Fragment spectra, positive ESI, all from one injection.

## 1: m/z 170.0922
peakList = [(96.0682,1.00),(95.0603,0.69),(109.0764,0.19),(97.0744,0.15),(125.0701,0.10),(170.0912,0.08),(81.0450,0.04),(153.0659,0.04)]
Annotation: [M+H]+, C7H11N3O2, C(N)(Cc1cncn1C)C(=O)O, 3-methylhistidine [level 2] No standard was run, so an isomer is possible. Class: Carboxylic acids and derivatives. Observed at 0.2 min.
Annotated peaks: 170.0912: C7H12N3O2+ precursor; 153.0659: C7H9N2O2+ (NH3 lost); 125.0701: C6H9N2O+ (CH3NO lost); 109.0764: C6H9N2+ (CH3NO2 lost); 95.0603: C5H7N2+ from *Cc1cncn1C; 81.0450: C4H5N2+ from *c1cncn1C

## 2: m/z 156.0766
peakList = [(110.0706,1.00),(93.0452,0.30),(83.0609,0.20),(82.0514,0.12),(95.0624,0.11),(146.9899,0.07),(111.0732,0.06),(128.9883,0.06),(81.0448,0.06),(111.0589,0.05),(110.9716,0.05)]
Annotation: Putatively histidine (C6H9N3O2, [M+H]+): NC(Cc1cnc[nH]1)C(=O)O. Compound class: Organic acids and derivatives > Carboxylic acids and derivatives. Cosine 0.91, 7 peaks. Observed at 0.3 min.
Annotated peaks: 110.0706: C5H8N3+ histidine immonium; 93.0452: C5H5N2+ (CH5NO2 lost); 83.0609: C4H7N2+ from *Cc1cnc[nH]1; 81.0448: C4H5N2+ from *Cc1cnc[nH]1

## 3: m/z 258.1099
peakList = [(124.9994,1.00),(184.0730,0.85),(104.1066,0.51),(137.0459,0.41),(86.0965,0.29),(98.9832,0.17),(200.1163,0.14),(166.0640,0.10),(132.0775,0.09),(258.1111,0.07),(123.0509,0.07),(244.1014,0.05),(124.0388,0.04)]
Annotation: C8H20NO6P, [M+H]+: Glycero-3-phosphocholine or an isomer (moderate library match). C[N+](C)(C)CCOP(=O)([O-])OCC(O)CO Ambiguous: LPE O-3:0 (CCCOCC(O)COP(=O)(O)OCCN) fits too. Class: Lipids and lipid-like molecules / Glycerophospholipids. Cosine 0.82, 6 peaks. Observed at 0.3 min.
Annotated peaks: 258.1111: C8H21NO6P+ precursor; 124.9994: C2H6O4P+; 104.1066: C5H14NO+; 98.9832: H4O4P+; 86.0965: C5H12N+

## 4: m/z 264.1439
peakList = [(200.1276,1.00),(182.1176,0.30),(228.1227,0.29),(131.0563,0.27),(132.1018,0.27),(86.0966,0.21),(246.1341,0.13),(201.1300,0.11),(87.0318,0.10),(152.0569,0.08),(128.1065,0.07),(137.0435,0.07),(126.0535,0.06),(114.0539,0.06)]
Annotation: C11H22NO6+; most likely C11H21NO6 as [M+H]+. No structure assigned. Likely class: Carboxylic acids and derivatives. Estimated probability 0.98. Observed at 0.4 min.
Annotated peaks: 246.1341: C11H20NO5+ (H2O lost); 228.1227: C11H18NO4+ (2 H2O lost); 200.1276: C10H18NO3+ (CH2O2 + H2O lost); 182.1176: C10H16NO2+ (CH6O4 lost); 137.0435: C4H9O5+; 132.1018: C6H14NO2+; 128.1065: C7H14NO+; 114.0539: C5H8NO2+; 86.0966: C5H12N+
Chance of each structure for C11H21NO6 [M+H]+: CC(C)CC(NCC(=O)C(O)C(O)CO)C(=O)O: 0.19; CC(C)CC(NCC1(O)OCC(O)C1O)C(=O)O (in silico): 0.16; not listed: 0.65

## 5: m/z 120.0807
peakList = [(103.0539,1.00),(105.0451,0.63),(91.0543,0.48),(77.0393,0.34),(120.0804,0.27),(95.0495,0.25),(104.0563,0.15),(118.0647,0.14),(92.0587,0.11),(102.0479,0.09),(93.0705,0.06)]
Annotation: The ion is C8H10N+. Possibly formed in the source. Estimated probability 1.00. Observed at 0.5 min.
Annotated peaks: 120.0804: C8H10N+ precursor; 103.0539: C8H7+ (NH3 lost); 93.0705: C7H9+ (HCN lost); 91.0543: C7H7+ (CH3N lost); 77.0393: C6H5+ (C2H5N lost)

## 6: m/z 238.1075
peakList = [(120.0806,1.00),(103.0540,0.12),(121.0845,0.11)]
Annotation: Best structure, with high confidence: N-lactoyl-phenylalanine, CC(O)C(=O)NC(Cc1ccccc1)C(=O)O (C12H15NO4, [M+H]+). Likely class: Carboxylic acids and derivatives. Estimated probability 0.93. Observed at 3.6 min.
Annotated peaks: 120.0806: C8H10N+ phenylalanine immonium; 103.0540: C8H7+
Chance of each structure for C12H15NO4 [M+H]+: N-lactoyl-phenylalanine, CC(O)C(=O)NC(Cc1ccccc1)C(=O)O: 0.93; not listed: 0.07

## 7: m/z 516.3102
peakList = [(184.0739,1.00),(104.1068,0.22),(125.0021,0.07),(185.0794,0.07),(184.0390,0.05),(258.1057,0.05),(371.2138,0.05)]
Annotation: LPC 18:4, C26H46NO7P, [M+H]+; lysophosphatidylcholine by its class-specific fragments. The chain is known only by its carbons and double bonds. Observed at 6.3 min.
Annotated peaks: 184.0390: C11H6NO2+; 104.1068: C5H14NO+

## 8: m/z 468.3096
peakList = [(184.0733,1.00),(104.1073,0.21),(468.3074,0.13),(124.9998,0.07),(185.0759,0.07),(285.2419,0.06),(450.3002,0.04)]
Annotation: [M+H]+ of LPC 14:0, C22H46NO7P (rule-based lipid annotation). The spectrum gives chain length, not branching or attachment site. Observed at 6.4 min.
Annotated peaks: 468.3074: C22H47NO7P+ precursor; 285.2419: C17H33O3+; 124.9998: C2H6O4P+; 104.1073: C5H14NO+

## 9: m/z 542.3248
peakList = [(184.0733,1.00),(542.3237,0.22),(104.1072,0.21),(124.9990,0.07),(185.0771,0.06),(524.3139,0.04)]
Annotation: Level 3: LPC 20:5 | C28H48NO7P | [M+H]+. Observed at 6.5 min.
Annotated peaks: 542.3237: C28H49NO7P+ precursor; 524.3139: C28H47NO6P+ (H2O lost); 124.9990: C2H6O4P+; 104.1072: C5H14NO+

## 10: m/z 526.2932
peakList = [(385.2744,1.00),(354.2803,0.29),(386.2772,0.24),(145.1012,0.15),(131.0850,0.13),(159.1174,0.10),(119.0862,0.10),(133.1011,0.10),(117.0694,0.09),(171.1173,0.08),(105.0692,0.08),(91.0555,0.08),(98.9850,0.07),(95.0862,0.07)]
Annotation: LPE 22:6, C27H44NO7P, [M+H]+; lysophosphatidylethanolamine by its class-specific fragments. Observed at 6.8 min.
Annotated peaks: 385.2744: C25H37O3+; 354.2803: C24H36NO+; 171.1173: C13H15+; 159.1174: C12H15+; 145.1012: C11H13+; 133.1011: C10H13+; 131.0850: C10H11+; 119.0862: C9H11+; 117.0694: C9H9+; 105.0692: C8H9+; 98.9850: H4O4P+; 95.0862: C7H11+

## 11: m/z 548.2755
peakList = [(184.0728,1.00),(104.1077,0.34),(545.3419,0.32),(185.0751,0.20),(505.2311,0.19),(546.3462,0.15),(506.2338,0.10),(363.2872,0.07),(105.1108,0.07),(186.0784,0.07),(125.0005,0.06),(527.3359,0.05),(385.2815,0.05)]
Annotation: The ion is C27H44NNaO7P+. Likely class: Glycerophospholipids. This ion alone may not settle the call. Estimated probability 0.98. Observed at 6.8 min.
Annotated peaks: 505.2311: C25H39NaO7P+ (C2H5N lost); 363.2872: C21H40NaO3+; 104.1077: C5H14NO+

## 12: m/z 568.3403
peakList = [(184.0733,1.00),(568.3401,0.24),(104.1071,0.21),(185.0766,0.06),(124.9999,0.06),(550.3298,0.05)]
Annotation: Fragments are those of a lysophosphatidylcholine. Mass fits LPC 22:6, C30H50NO7P, as [M+H]+. Observed at 6.8 min.
Annotated peaks: 568.3401: C30H51NO7P+ precursor; 550.3298: C30H49NO6P+ (H2O lost); 124.9999: C2H6O4P+; 104.1071: C5H14NO+

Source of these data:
Source given for the study: food metagenome
Mass spectrometer: maXis
Study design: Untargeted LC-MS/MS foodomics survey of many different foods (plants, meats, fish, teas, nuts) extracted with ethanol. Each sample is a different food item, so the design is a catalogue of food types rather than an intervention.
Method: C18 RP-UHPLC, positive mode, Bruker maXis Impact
Food type: Trout_raw
Setting: food
Material: small trout
Extract: ethanol
Project: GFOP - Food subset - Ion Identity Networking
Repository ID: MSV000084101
